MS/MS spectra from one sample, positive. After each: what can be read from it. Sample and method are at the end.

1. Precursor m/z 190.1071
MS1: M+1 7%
[190.108,100] = precursor
[58.065,95] = C3H8N+
[59.073,65]
[56.993,13]
Result: The ion is C8H16NO4+. Confidence 0.99. Eluted at 3.7 min. Collision energy 50.

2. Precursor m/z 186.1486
[186.148,100] = precursor
[58.065,32] = C3H8N+
[57.070,31] = C4H9+
[100.967,31]
[94.069,26]
Result: The ion is C10H20NO2+. Confidence 0.99. Eluted at 3.7 min. Collision energy 50.

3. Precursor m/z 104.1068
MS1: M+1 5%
[104.107,100] = precursor
[60.081,15] = C3H10N+ protonated trimethylamine
[45.033,4] = C2H5O+
[58.065,1] = C3H8N+ dimethyliminium
[42.034,1] = C2H4N+
[59.073,1]
Result: Best structure, with high confidence: Choline, C[N+](C)(C)CCO (C5H14NO, [M]+). Confidence 0.94. Eluted at 3.7 min. Collision energy 50.
Ranked candidates for C5H14NO [M]+: Choline, C[N+](C)(C)CCO, p=0.94; not listed, p=0.06

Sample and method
Organism: Homo sapiens (uninfected)
Acquired on: Thermo Orbitrap Exploris 240
Material: red blood cells
Health: uninfected
Treatment: vehicle (DMSO)
Time: 8 h
This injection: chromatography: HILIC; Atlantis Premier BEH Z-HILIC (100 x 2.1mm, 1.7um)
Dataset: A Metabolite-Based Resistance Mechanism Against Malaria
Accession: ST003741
